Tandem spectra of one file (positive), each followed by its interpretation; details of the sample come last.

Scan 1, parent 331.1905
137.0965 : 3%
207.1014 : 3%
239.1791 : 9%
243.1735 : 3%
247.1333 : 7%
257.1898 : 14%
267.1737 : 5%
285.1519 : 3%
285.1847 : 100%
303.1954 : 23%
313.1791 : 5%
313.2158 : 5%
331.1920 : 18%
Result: Composition C20H27O4+; not identified further. RT 735 s.
Fragment ions: 331.1920 = precursor; 313.1791 = C20H25O3+ (H2O lost); 303.1954 = C19H27O3+ (CO lost); 285.1847 = C19H25O2+ (CH2O2 lost); 267.1737 = C19H23O+ (CH2O2 + H2O lost); 257.1898 = C18H25O+ (C2H2O3 lost); 247.1333 = C15H19O3+ (C5H8O lost); 239.1791 = C18H23+ (C2H4O4 lost)

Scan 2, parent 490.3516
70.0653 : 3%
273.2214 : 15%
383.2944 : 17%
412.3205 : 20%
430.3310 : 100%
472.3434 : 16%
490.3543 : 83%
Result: Composition C29H48NO5+; not identified further. RT 736 s.
Fragment ions: 490.3543 = precursor; 472.3434 = C29H46NO4+ (H2O lost); 430.3310 = C27H44NO3+ (C2H4O2 lost); 412.3205 = C27H42NO2+ (C2H6O3 lost); 383.2944 = C26H39O2+; 273.2214 = C19H29O+

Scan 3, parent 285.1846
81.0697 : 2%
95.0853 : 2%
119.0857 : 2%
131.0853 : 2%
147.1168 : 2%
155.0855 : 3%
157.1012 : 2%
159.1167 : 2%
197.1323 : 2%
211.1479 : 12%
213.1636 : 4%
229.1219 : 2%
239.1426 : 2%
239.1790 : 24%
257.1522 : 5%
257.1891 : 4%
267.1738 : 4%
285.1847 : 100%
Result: Composition C19H25O2+; not identified further. RT 736 s.
Fragment ions: 285.1847 = precursor; 267.1738 = C19H23O+ (H2O lost); 257.1891 = C18H25O+ (CO lost); 239.1790 = C18H23+ (CH2O2 lost); 239.1426 = C17H19O+ (C2H6O lost); 229.1219 = C15H17O2+ (C4H8 lost); 213.1636 = C16H21+ (C3H4O2 lost); 211.1479 = C16H19+ (C3H6O2 lost); 197.1323 = C15H17+ (C4H8O2 lost); 159.1167 = C12H15+; 157.1012 = C12H13+; 155.0855 = C12H11+; 147.1168 = C11H15+; 131.0853 = C10H11+; 119.0857 = C9H11+; 95.0853 = C7H11+; 81.0697 = C6H9+

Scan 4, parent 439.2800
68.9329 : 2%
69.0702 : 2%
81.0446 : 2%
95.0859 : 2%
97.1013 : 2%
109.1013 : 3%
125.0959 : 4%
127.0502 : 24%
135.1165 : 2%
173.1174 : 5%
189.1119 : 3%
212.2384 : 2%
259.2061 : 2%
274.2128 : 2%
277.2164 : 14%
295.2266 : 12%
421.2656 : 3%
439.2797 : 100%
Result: Best ion formula, uncertain: C23H39N2O6+. Another ion of the same compound would help confirm this. RT 736 s.
Fragment ions: 439.2797 = precursor; 295.2266 = C18H31O3+; 277.2164 = C18H29O2+; 259.2061 = C18H27O+; 189.1119 = C9H17O4+; 173.1174 = C9H17O3+; 135.1165 = C10H15+; 127.0502 = C5H7N2O2+; 125.0959 = C8H13O+; 109.1013 = C8H13+; 97.1013 = C7H13+; 95.0859 = C7H11+; 81.0446 = C4H5N2+; 69.0702 = C5H9+

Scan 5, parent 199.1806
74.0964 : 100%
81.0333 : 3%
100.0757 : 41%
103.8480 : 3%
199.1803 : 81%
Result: Likely formula C11H22N2O ([M+H]+, ion C11H23N2O+). RT 736 s.
Fragment ions: 199.1803 = precursor; 100.0757 = C5H10NO+ (C6H13N lost); 74.0964 = C4H12N+
Chance of each structure for C11H22N2O [M+H]+: 43% 3-cyclohexyl-1,1-diethylurea, CCN(CC)C(=O)NC1CCCCC1; 57% something else

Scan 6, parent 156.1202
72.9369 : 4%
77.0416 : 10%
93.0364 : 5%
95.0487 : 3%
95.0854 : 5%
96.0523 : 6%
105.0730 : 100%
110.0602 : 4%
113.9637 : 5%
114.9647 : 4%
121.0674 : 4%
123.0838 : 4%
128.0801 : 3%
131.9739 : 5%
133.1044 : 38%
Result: Not annotated. RT 736 s.

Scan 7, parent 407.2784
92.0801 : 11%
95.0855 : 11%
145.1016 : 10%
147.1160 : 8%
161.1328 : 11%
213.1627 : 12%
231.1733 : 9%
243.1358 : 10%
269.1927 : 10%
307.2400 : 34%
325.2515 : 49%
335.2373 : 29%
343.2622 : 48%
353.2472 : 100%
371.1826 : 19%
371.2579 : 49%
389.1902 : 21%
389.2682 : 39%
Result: Likely formula C24H38O5 ([M+H]+, ion C24H39O5+). RT 738 s.
Fragment ions: 389.2682 = C24H37O4+ (H2O lost); 371.2579 = C24H35O3+ (2 H2O lost); 353.2472 = C24H33O2+ (3 H2O lost); 343.2622 = C23H35O2+ (CH2O2 + H2O lost); 335.2373 = C24H31O+ (H8O4 lost); 325.2515 = C23H33O+ (CH6O4 lost); 231.1733 = C16H23O+; 161.1328 = C12H17+; 147.1160 = C11H15+; 145.1016 = C11H13+; 95.0855 = C7H11+
Chance of each structure for C24H38O5 [M+H]+: 5% 3alpha,12beta-Dihydroxy-11-oxo-5beta-cholan-24-oic Acid, CC(CCC(=O)O)C1CCC2C3CCC4CC(O)CCC4(C)C3C(=O)C(O)C12C; 5% 3-alpha-7-beta-12-keto, CC(CCC(=O)O)C1CCC2C3C(O)CC4CC(O)CCC4(C)C3CC(=O)C12C; 4% 3alpha,9alpha-Dihydroxy-11-oxo-5beta-cholan-24-oic Acid, CC(CCC(=O)O)C1CCC2C3CCC4CC(O)CCC4(C)C3(O)C(=O)CC12C; 3% CC(CCC(=O)O)C1CCC2C3C(O)C(=O)C4CC(O)CCC4(C)C3CCC12C; 83% something else

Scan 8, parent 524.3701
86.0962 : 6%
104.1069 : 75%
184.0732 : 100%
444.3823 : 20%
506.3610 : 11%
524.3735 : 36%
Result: lysophosphatidylcholine; LPC 18:0; C26H54NO7P; [M+H]+. The spectrum gives chain length, not branching or attachment site. RT 738 s.
Fragment ions: 524.3735 = precursor; 506.3610 = C26H53NO6P+ (H2O lost); 184.0732 = C5H15NO4P+; 104.1069 = C5H14NO+; 86.0962 = C5H12N+

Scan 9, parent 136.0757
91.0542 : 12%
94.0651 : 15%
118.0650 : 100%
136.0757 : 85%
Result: Composition C8H10NO+; not identified further. RT 739 s.
Fragment ions: 136.0757 = precursor; 118.0650 = C8H8N+ (H2O lost); 94.0651 = C6H8N+ (C2H2O lost); 91.0542 = C7H7+ (CH3NO lost)

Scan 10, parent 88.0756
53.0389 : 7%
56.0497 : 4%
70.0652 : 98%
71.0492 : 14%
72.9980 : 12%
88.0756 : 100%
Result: Likely formula C4H9NO ([M+H]+, ion C4H10NO+). RT 742 s.
Fragment ions: 88.0756 = precursor; 71.0492 = C4H7O+ (NH3 lost); 70.0652 = C4H8N+ (H2O lost); 53.0389 = C4H5+ (H2O + NH3 lost)
Chance of each structure for C4H9NO [M+H]+: 10% 3-iminobutan-2-ol, CC(=N)C(C)O; 8% 4-iminobutan-2-ol, CC(O)CC=N; 5% 4-iminobutan-1-ol, N=CCCCO; 77% something else

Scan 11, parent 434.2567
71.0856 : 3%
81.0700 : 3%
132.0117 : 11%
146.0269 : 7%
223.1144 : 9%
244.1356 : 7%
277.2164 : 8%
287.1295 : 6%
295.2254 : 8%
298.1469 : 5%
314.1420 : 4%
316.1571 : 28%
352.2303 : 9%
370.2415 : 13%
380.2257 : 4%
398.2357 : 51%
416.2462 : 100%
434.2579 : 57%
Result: Likely formula C21H39NO6S ([M+H]+, ion C21H40NO6S+). RT 744 s.
Fragment ions: 434.2579 = precursor; 416.2462 = C21H38NO5S+ (H2O lost); 398.2357 = C21H36NO4S+ (2 H2O lost); 380.2257 = C21H34NO3S+ (3 H2O lost); 370.2415 = C20H36NO3S+ (CH2O2 + H2O lost); 352.2303 = C20H34NO2S+ (CH6O4 lost); 316.1571 = C15H26NO4S+; 277.2164 = C18H29O2+; 244.1356 = C12H22NO2S+; 223.1144 = C13H19OS+; 146.0269 = C5H8NO2S+; 132.0117 = C4H6NO2S+

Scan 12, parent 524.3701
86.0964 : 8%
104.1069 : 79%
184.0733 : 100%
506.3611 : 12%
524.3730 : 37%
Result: Fragments are those of a lysophosphatidylcholine. Mass fits LPC 18:0, C26H54NO7P, as [M+H]+. RT 745 s.
Fragment ions: 524.3730 = precursor; 506.3611 = C26H53NO6P+ (H2O lost); 184.0733 = C5H15NO4P+; 104.1069 = C5H14NO+; 86.0964 = C5H12N+

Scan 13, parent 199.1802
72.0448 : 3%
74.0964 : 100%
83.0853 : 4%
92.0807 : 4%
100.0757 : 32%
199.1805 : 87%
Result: Likely formula C11H22N2O ([M+H]+, ion C11H23N2O+). RT 745 s.
Fragment ions: 199.1805 = precursor; 100.0757 = C5H10NO+ (C6H13N lost); 74.0964 = C4H12N+
Chance of each structure for C11H22N2O [M+H]+: 20% 3-cyclohexyl-1,1-diethylurea, CCN(CC)C(=O)NC1CCCCC1; 80% something else

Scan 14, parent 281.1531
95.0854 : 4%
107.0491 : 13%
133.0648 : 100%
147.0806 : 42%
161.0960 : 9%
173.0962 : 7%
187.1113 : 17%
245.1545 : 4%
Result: Composition C19H21O2+; not identified further. RT 745 s.
Fragment ions: 187.1113 = C13H15O+ (C6H6O lost); 173.0962 = C12H13O+; 161.0960 = C11H13O+; 147.0806 = C10H11O+; 133.0648 = C9H9O+; 107.0491 = C7H7O+

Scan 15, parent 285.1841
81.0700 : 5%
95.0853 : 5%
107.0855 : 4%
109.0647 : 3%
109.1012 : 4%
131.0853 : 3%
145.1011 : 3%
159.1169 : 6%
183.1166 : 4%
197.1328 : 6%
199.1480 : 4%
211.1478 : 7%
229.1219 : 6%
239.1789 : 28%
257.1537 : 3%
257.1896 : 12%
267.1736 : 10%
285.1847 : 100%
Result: Composition C19H25O2+; not identified further. RT 750 s.
Fragment ions: 285.1847 = precursor; 267.1736 = C19H23O+ (H2O lost); 257.1896 = C18H25O+ (CO lost); 257.1537 = C17H21O2+ (C2H4 lost); 239.1789 = C18H23+ (CH2O2 lost); 229.1219 = C15H17O2+ (C4H8 lost); 211.1478 = C16H19+ (C3H6O2 lost); 199.1480 = C15H19+ (C4H6O2 lost); 197.1328 = C15H17+ (C4H8O2 lost); 183.1166 = C14H15+; 159.1169 = C12H15+; 145.1011 = C11H13+; 131.0853 = C10H11+; 109.1012 = C8H13+; 109.0647 = C7H9O+; 107.0855 = C8H11+; 95.0853 = C7H11+; 81.0700 = C6H9+

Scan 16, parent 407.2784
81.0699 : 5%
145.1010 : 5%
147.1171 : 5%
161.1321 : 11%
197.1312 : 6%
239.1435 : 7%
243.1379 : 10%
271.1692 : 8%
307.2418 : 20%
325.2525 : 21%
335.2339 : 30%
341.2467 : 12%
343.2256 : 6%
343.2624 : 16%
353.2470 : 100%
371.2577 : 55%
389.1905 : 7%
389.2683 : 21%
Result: [M+H]+ of C24H38O5. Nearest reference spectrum 3-alpha-7-beta-12-keto, CC(CCC(=O)O)C1CCC2C3C(O)CC4CC(O)CCC4(C)C3CC(=O)C12C; the fit is partial, so an isomer is as likely. RT 752 s.
Fragment ions: 389.2683 = C24H37O4+ (H2O lost); 371.2577 = C24H35O3+ (2 H2O lost); 353.2470 = C24H33O2+ (3 H2O lost); 343.2624 = C23H35O2+ (CH2O2 + H2O lost); 325.2525 = C23H33O+ (CH6O4 lost); 307.2418 = C23H31+; 161.1321 = C12H17+; 147.1171 = C11H15+; 145.1010 = C11H13+; 81.0699 = C6H9+

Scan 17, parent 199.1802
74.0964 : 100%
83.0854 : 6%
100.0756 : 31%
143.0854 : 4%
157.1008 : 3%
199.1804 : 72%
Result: Likely formula C11H22N2O ([M+H]+, ion C11H23N2O+). Class: Organic carbonic acids and derivatives. RT 754 s.
Fragment ions: 199.1804 = precursor; 100.0756 = C5H10NO+ (C6H13N lost); 83.0854 = C6H11+; 74.0964 = C4H12N+
Chance of each structure for C11H22N2O [M+H]+: 20% 3-cyclohexyl-1,1-diethylurea, CCN(CC)C(=O)NC1CCCCC1; 80% something else

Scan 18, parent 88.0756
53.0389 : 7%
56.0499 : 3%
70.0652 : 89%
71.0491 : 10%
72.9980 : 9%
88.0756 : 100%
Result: Likely formula C4H9NO ([M+H]+, ion C4H10NO+). RT 755 s.
Fragment ions: 88.0756 = precursor; 71.0491 = C4H7O+ (NH3 lost); 70.0652 = C4H8N+ (H2O lost); 53.0389 = C4H5+ (H2O + NH3 lost)
Chance of each structure for C4H9NO [M+H]+: 10% 3-iminobutan-2-ol, CC(=N)C(C)O; 8% 4-iminobutan-2-ol, CC(O)CC=N; 5% 4-iminobutan-1-ol, N=CCCCO; 77% something else

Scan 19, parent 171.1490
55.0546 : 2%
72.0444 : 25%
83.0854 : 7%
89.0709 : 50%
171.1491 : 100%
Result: Likely formula C9H18N2O ([M+H]+, ion C9H19N2O+). RT 756 s.
Fragment ions: 171.1491 = precursor; 89.0709 = C3H9N2O+ (C6H10 lost); 83.0854 = C6H11+ (C3H8N2O lost); 72.0444 = C3H6NO+ (C6H13N lost); 55.0546 = C4H7+
Chance of each structure for C9H18N2O [M+H]+: 28% 3-Cyclohexyl-1,1-dimethylurea, CN(C)C(=O)NC1CCCCC1; 72% something else

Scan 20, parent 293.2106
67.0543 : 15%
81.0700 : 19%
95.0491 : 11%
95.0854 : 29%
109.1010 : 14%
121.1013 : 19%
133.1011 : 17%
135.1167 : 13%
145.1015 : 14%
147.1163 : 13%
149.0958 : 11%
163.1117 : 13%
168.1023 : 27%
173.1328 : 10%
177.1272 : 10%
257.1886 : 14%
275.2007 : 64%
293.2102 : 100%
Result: Composition C18H29O3+; not identified further. RT 757 s.
Fragment ions: 293.2102 = precursor; 275.2007 = C18H27O2+ (H2O lost); 177.1272 = C12H17O+; 173.1328 = C13H17+; 163.1117 = C11H15O+; 149.0958 = C10H13O+; 147.1163 = C11H15+; 145.1015 = C11H13+; 135.1167 = C10H15+; 133.1011 = C10H13+; 121.1013 = C9H13+; 109.1010 = C8H13+; 95.0854 = C7H11+; 95.0491 = C6H7O+; 81.0700 = C6H9+; 67.0543 = C5H7+
Chance of each structure for C18H28O3 [M+H]+: 10% FA 18:4+1O, CCC=CCC1C(=O)C=CC1CCCCCCCC(=O)O; 90% something else

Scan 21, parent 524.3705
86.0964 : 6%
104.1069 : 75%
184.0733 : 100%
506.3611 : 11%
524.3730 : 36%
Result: Level 3: LPC 18:0 | C26H54NO7P | [M+H]+. RT 759 s.
Fragment ions: 524.3730 = precursor; 506.3611 = C26H53NO6P+ (H2O lost); 184.0733 = C5H15NO4P+; 104.1069 = C5H14NO+; 86.0964 = C5H12N+

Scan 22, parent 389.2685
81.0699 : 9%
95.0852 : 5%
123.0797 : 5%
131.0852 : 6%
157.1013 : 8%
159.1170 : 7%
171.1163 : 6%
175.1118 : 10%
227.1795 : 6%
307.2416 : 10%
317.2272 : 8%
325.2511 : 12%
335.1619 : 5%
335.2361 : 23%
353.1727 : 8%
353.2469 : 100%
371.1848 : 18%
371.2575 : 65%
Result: Composition C24H37O4+; not identified further. Class: Steroids and steroid derivatives. RT 760 s.
Fragment ions: 371.2575 = C24H35O3+ (H2O lost); 353.2469 = C24H33O2+ (2 H2O lost); 335.2361 = C24H31O+ (3 H2O lost); 317.2272 = C24H29+ (H8O4 lost); 307.2416 = C23H31+ (CH6O4 lost); 227.1795 = C17H23+; 175.1118 = C12H15O+; 171.1163 = C13H15+; 159.1170 = C12H15+; 157.1013 = C12H13+; 131.0852 = C10H11+; 123.0797 = C8H11O+; 95.0852 = C7H11+; 81.0699 = C6H9+

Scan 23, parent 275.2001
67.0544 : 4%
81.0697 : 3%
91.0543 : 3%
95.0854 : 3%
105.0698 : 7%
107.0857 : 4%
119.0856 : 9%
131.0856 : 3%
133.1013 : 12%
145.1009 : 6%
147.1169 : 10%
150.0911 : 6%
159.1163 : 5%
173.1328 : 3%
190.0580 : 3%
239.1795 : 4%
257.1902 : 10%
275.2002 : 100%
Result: Composition C18H27O2+; not identified further. Class: Fatty Acyls. RT 761 s.
Fragment ions: 275.2002 = precursor; 257.1902 = C18H25O+ (H2O lost); 239.1795 = C18H23+ (2 H2O lost); 173.1328 = C13H17+; 159.1163 = C12H15+; 147.1169 = C11H15+; 145.1009 = C11H13+; 133.1013 = C10H13+; 131.0856 = C10H11+; 119.0856 = C9H11+; 107.0857 = C8H11+; 105.0698 = C8H9+; 95.0854 = C7H11+; 91.0543 = C7H7+; 81.0697 = C6H9+; 67.0544 = C5H7+

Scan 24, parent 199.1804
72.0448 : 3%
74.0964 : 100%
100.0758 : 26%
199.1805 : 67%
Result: Likely formula C11H22N2O ([M+H]+, ion C11H23N2O+). RT 762 s.
Fragment ions: 199.1805 = precursor; 100.0758 = C5H10NO+ (C6H13N lost); 74.0964 = C4H12N+
Chance of each structure for C11H22N2O [M+H]+: 20% 3-cyclohexyl-1,1-diethylurea, CCN(CC)C(=O)NC1CCCCC1; 80% something else

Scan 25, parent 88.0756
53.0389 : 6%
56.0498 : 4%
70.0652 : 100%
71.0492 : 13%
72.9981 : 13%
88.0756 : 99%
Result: Composition C4H10NO+; not identified further. May be an in-source fragment. RT 763 s.
Fragment ions: 88.0756 = precursor; 71.0492 = C4H7O+ (NH3 lost); 70.0652 = C4H8N+ (H2O lost); 53.0389 = C4H5+ (H2O + NH3 lost)

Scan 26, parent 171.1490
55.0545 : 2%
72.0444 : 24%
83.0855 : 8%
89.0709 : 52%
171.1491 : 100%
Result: Likely formula C9H18N2O ([M+H]+, ion C9H19N2O+). RT 763 s.
Fragment ions: 171.1491 = precursor; 89.0709 = C3H9N2O+ (C6H10 lost); 83.0855 = C6H11+ (C3H8N2O lost); 72.0444 = C3H6NO+ (C6H13N lost); 55.0545 = C4H7+
Chance of each structure for C9H18N2O [M+H]+: 28% 3-Cyclohexyl-1,1-dimethylurea, CN(C)C(=O)NC1CCCCC1; 72% something else

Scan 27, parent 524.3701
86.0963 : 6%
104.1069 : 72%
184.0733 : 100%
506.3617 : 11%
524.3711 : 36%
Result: Level 3: LPC 18:0 | C26H54NO7P | [M+H]+. The spectrum gives chain length, not branching or attachment site. RT 766 s.
Fragment ions: 524.3711 = precursor; 506.3617 = C26H53NO6P+ (H2O lost); 184.0733 = C5H15NO4P+; 104.1069 = C5H14NO+; 86.0963 = C5H12N+

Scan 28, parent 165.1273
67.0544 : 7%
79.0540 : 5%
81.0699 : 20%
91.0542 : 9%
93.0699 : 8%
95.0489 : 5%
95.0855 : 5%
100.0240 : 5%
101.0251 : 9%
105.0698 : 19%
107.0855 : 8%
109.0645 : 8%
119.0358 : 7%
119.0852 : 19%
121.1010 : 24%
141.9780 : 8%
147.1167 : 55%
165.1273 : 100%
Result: Composition C11H17O+; not identified further. Class: Organooxygen compounds. RT 770 s.
Fragment ions: 165.1273 = precursor; 147.1167 = C11H15+ (H2O lost); 121.1010 = C9H13+ (C2H4O lost); 119.0852 = C9H11+ (C2H6O lost); 109.0645 = C7H9O+ (C4H8 lost); 107.0855 = C8H11+ (C3H6O lost); 105.0698 = C8H9+ (C3H8O lost); 95.0855 = C7H11+ (C4H6O lost); 95.0489 = C6H7O+ (C5H10 lost); 93.0699 = C7H9+ (C4H8O lost); 91.0542 = C7H7+ (C4H10O lost); 81.0699 = C6H9+ (C5H8O lost); 79.0540 = C6H7+ (C5H10O lost); 67.0544 = C5H7+ (C6H10O lost)

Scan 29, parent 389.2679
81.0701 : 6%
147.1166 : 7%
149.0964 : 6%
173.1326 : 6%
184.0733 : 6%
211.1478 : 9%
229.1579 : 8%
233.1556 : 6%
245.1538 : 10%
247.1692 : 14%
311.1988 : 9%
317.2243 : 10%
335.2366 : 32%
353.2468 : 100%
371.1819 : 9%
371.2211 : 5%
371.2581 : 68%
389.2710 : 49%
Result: Level 3: related to the [M+H-H2O]+ ion of 12-Ketolithocholic acid, CC(CCC(=O)O)C1CCC2C3CCC4CC(O)CCC4(C)C3CC(=O)C12C, with +O (+15.9949 Da). That gives C24H37O4+. The scaffold is a hypothesis. RT 771 s.
Fragment ions: 389.2710 = precursor; 371.2581 = C24H35O3+ (H2O lost); 353.2468 = C24H33O2+ (2 H2O lost); 335.2366 = C24H31O+ (3 H2O lost); 247.1692 = C16H23O2+; 245.1538 = C16H21O2+; 229.1579 = C16H21O+; 211.1478 = C16H19+; 173.1326 = C13H17+; 149.0964 = C10H13O+; 147.1166 = C11H15+; 81.0701 = C6H9+

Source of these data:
Species: Homo sapiens
Extract: wet
Method: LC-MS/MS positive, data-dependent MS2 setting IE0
Treatment: vegan diet
Material: stool
Project: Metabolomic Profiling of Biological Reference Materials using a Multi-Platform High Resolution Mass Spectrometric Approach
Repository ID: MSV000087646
